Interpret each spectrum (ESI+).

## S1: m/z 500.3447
strong (>30%): 86.097 [C5H12N+] 284.197 [C14H26N3O3+]
medium (5-30%): 143.118 [C7H15N2O+] 171.113 [C8H15N2O2+] 185.129 [C9H17N2O2+] 185.165 [C10H21N2O+] 213.160 [C11H21N2O2+] 217.155 [C10H21N2O3+] 239.175 [C13H23N2O2+] 270.181 [C13H24N3O3+]
weak (<5%): 75.056 157.133 225.160 [C12H21N2O2+] 231.171 [C11H23N2O3+] 256.166 [C12H22N3O3+] 298.213 330.240 341.253 355.270 383.266 [C19H35N4O4+]
Call: Likely formula C24H45N5O6 ([M+H]+, ion C24H46N5O6+). Estimated probability 0.99. Retention 4.5 min.

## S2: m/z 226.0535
strong (>30%): 120.045 [C7H6NO+] 178.032 [C9H8NOS+] 208.043 [C10H10NO2S+] 226.053 [precursor]
medium (5-30%): 190.032 [C10H8NOS+]
weak (<5%): 89.006
Call: Likely formula C10H11NO3S ([M+H]+, ion C10H12NO3S+). Estimated probability 0.96. Retention 4.6 min.
Possible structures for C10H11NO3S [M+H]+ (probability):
OCC1N=C(c2ccccc2O)SC1O (in silico): 0.05
Oc1ccccc1C1=NC(C(O)O)CS1 (in silico): 0.04
OCC1(O)CSC(c2ccccc2O)=N1 (in silico): 0.03
not listed: 0.88

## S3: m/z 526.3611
strong (>30%): 86.096 [C5H12N+] 141.102 [C7H13N2O+] 169.097 [C8H13N2O2+] 183.149 [C10H19N2O+] 232.038 282.181 [C14H24N3O3+]
medium (5-30%): 120.081 [C8H10N+] 188.074 199.180 [C11H23N2O+] 211.144 [C11H19N2O2+] 227.175 [C12H23N2O2+] 245.187 [C12H25N2O3+] 264.171 [C14H22N3O2+] 314.076 324.228 [C17H30N3O3+] 367.271 [C19H35N4O3+] 395.265 [C20H35N4O4+] 455.321 [C23H43N4O5+] 526.359 [precursor]
weak (<5%): 91.869 121.084 131.008 201.123 300.193 306.677
Call: Likely formula C26H47N5O6 ([M+H]+, ion C26H48N5O6+). Estimated probability 0.96. Retention 4.8 min.
Possible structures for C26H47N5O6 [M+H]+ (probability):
CC(C)CC(N)C(=O)N1CCCC1C(=O)NC(C)C(=O)NC(CC(C)C)C(=O)NC(CC(C)C)C(=O)O: 0.12
not listed: 0.88

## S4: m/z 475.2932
strong (>30%): 169.134 [C9H17N2O+] 183.149 [C10H19N2O+] 197.129 [C10H17N2O2+] 211.144 [C11H19N2O2+] 362.208 [C19H28N3O4+] 475.292 [precursor]
medium (5-30%): 86.097 [C5H12N+] 98.060 [C5H8NO+] 166.086 [C9H12NO2+] 265.155 [C14H21N2O3+] 310.213 [C16H28N3O3+]
weak (<5%): 91.866 104.053 120.081 126.055 215.139 241.154 263.141
Call: Likely formula C25H38N4O5 ([M+H]+, ion C25H39N4O5+). Estimated probability 0.99. Retention 4.6 min.
Possible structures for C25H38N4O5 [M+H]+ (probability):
CC(C)CC(N)C(=O)N1CCCC1C(=O)NC(C(=O)NC(Cc1ccccc1)C(=O)O)C(C)C (in silico): 0.09
CCC(C)C(N)C(=O)N1CCCC1C(=O)NC(C(=O)NC(Cc1ccccc1)C(=O)O)C(C)C (in silico): 0.08
not listed: 0.83

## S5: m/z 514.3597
strong (>30%): 86.097 [C5H12N+] 199.181 [C11H23N2O+] 284.197 [C14H26N3O3+]
medium (5-30%): 129.102 [C6H13N2O+] 132.102 [C6H14NO2+] 136.076 [C8H10NO+] 143.118 [C7H15N2O+] 157.097 [C7H13N2O2+] 157.134 [C8H17N2O+] 171.113 [C8H15N2O2+] 171.149 [C9H19N2O+] 185.129 [C9H17N2O2+] 199.144 [C10H19N2O2+] 213.160 [C11H21N2O2+] 227.175 [C12H23N2O2+] 270.182 [C13H24N3O3+] 355.271 [C18H35N4O3+] 383.265 [C19H35N4O4+]
weak (<5%): 140.068 169.133 [C9H17N2O+] 183.150 185.165 [C10H21N2O+] 205.097 225.160 231.170 245.185 [C12H25N2O3+] 352.209 369.287
Call: Likely formula C25H47N5O6 ([M+H]+, ion C25H48N5O6+). Estimated probability 0.99. Retention 4.7 min.

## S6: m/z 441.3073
strong (>30%): 86.097 [C5H12N+] 169.134 [C9H17N2O+] 183.149 [C10H19N2O+] 197.128 [C10H17N2O2+] 211.144 [C11H19N2O2+] 231.170 [C11H23N2O3+] 328.223 [C16H30N3O4+] 441.307 [precursor]
medium (5-30%): 98.060 [C5H8NO+] 185.165 [C10H21N2O+] 215.139 [C10H19N2O3+] 229.155 [C11H21N2O3+] 310.211 [C16H28N3O3+]
weak (<5%): 91.866 126.055 [C6H8NO2+] 136.075 207.248 211.982 245.188
Call: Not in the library, but it fragments like diprotin A (CCC(C)C(N)C(=O)N1CCCC1C(=O)NC(C(=O)O)C(C)CC) offset by +99.0684 = +C5H9NO. 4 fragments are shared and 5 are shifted. Ion C22H41N4O5+, neutral C22H40N4O5. Treat the relationship as a lead only. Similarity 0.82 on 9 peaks. Retention 4.3 min.

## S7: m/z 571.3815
strong (>30%): 86.097 [C5H12N+] 136.076 [C8H10NO+] 228.134 [C10H18N3O3+] 341.218 [C16H29N4O4+]
medium (5-30%): 120.081 [C8H10N+] 129.102 [C6H13N2O+] 157.134 [C8H17N2O+] 166.086 [C9H12NO2+] 171.113 [C8H15N2O2+] 183.113 [C9H15N2O2+] 185.128 [C9H17N2O2+] 185.165 [C10H21N2O+] 197.129 [C10H17N2O2+] 199.180 [C11H23N2O+] 200.139 [C9H18N3O2+] 215.139 [C10H19N2O3+] 227.176 [C12H23N2O2+] 242.150 [C11H20N3O3+] 243.134 327.202 [C15H27N4O4+] 329.150 345.214 [C15H29N4O5+] 440.285 [C21H38N5O5+] 454.302 [C22H40N5O5+]
weak (<5%): 141.102 [C7H13N2O+] 213.159 [C11H21N2O2+] 270.181 [C13H24N3O3+] 299.209 [C14H27N4O3+]
Call: The ion is C27H51N6O7+. This ion alone may not settle the call. Estimated probability 0.92. Retention 4.6 min.

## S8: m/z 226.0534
strong (>30%): 120.044 [C7H6NO+] 178.032 [C9H8NOS+] 208.043 [C10H10NO2S+] 226.053 [precursor]
medium (5-30%): 190.032 [C10H8NOS+]
weak (<5%): 89.006
Call: Likely formula C10H11NO3S ([M+H]+, ion C10H12NO3S+). Estimated probability 0.96. Retention 4.5 min.
Possible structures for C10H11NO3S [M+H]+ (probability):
OCC1N=C(c2ccccc2O)SC1O (in silico): 0.05
Oc1ccccc1C1=NC(C(O)O)CS1 (in silico): 0.04
OCC1(O)CSC(c2ccccc2O)=N1 (in silico): 0.03
not listed: 0.88

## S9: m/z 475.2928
strong (>30%): 86.097 [C5H12N+] 120.081 [C8H10N+] 169.134 [C9H17N2O+] 183.149 [C10H19N2O+] 197.129 [C10H17N2O2+] 211.144 [C11H19N2O2+] 475.292 [precursor]
medium (5-30%): 98.060 [C5H8NO+] 104.053 123.042 166.086 [C9H12NO2+] 217.133 [C13H17N2O+] 245.130 [C14H17N2O2+] 265.156 [C14H21N2O3+] 279.171 [C15H23N2O3+] 310.213 [C16H28N3O3+] 316.188 [C14H26N3O5+] 358.211 [C20H28N3O3+] 362.208 [C19H28N3O4+] 376.224 [C20H30N3O4+]
weak (<5%): 91.865 126.055 137.057 160.096 219.151 229.156 316.130 [C16H18N3O4+] 344.193
Call: Likely formula C25H38N4O5 ([M+H]+, ion C25H39N4O5+). Class: Polypeptides. Estimated probability 0.99. Retention 4.7 min.
Possible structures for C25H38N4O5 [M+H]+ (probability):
CC(C)CC(N)C(=O)N1CCCC1C(=O)NC(C(=O)NC(Cc1ccccc1)C(=O)O)C(C)C (in silico): 0.09
CCC(C)C(N)C(=O)N1CCCC1C(=O)NC(C(=O)NC(Cc1ccccc1)C(=O)O)C(C)C (in silico): 0.08
not listed: 0.83

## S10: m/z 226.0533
strong (>30%): 120.044 [C7H6NO+] 178.032 [C9H8NOS+] 208.043 [C10H10NO2S+] 226.053 [precursor]
medium (5-30%): 190.032 [C10H8NOS+]
weak (<5%): 89.006
Call: Likely formula C10H11NO3S ([M+H]+, ion C10H12NO3S+). Estimated probability 0.96. Retention 4.7 min.
Possible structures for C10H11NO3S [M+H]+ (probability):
OCC1N=C(c2ccccc2O)SC1O (in silico): 0.05
Oc1ccccc1C1=NC(C(O)O)CS1 (in silico): 0.04
OCC1(O)CSC(c2ccccc2O)=N1 (in silico): 0.03
not listed: 0.88

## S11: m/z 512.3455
strong (>30%): 86.097 [C5H12N+] 141.102 [C7H13N2O+] 169.097 [C8H13N2O2+] 282.181 [C14H24N3O3+] 512.345 [precursor]
medium (5-30%): 157.134 [C8H17N2O+] 169.134 [C9H17N2O+] 183.149 [C10H19N2O+] 185.128 [C9H17N2O2+] 185.165 [C10H21N2O+] 197.128 [C10H17N2O2+] 211.144 [C11H19N2O2+] 245.186 [C12H25N2O3+] 268.165 [C13H22N3O3+] 325.068 353.255 [C18H33N4O3+] 381.249 [C19H33N4O4+] 413.276 [C20H37N4O5+]
weak (<5%): 120.081 [C8H10N+] 140.069 199.180 213.160 215.139 231.171 284.198 324.228 344.997 399.261 [C19H35N4O5+]
Call: Likely formula C25H45N5O6 ([M+H]+, ion C25H46N5O6+). Class: Polypeptides. Estimated probability 0.98. Retention 4.6 min.

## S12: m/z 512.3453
strong (>30%): 86.097 [C5H12N+] 141.102 [C7H13N2O+] 169.097 [C8H13N2O2+] 282.181 [C14H24N3O3+] 512.343 [precursor]
medium (5-30%): 157.134 [C8H17N2O+] 169.134 [C9H17N2O+] 183.150 [C10H19N2O+] 185.129 [C9H17N2O2+] 197.129 [C10H17N2O2+] 199.180 [C11H23N2O+] 211.144 [C11H19N2O2+] 227.175 [C12H23N2O2+] 231.171 [C11H23N2O3+] 268.165 [C13H22N3O3+] 286.176 [C13H24N3O4+] 328.225 367.270 [C19H35N4O3+] 395.266 [C20H35N4O4+] 399.259 [C19H35N4O5+]
weak (<5%): 155.081 185.165 254.184 324.229 353.255 381.249 [C19H33N4O4+] 413.278
Call: Likely formula C25H45N5O6 ([M+H]+, ion C25H46N5O6+). Class: Polypeptides. Estimated probability 0.96. Retention 4.5 min.

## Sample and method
Source: Escherichia coli
Instrument: Q Exactive
Preparation in this study: Extracts of bacterial cultures analysed by LC-MS/MS on a Q Exactive for feature-based molecular networking.
Strain: Nissle
Project: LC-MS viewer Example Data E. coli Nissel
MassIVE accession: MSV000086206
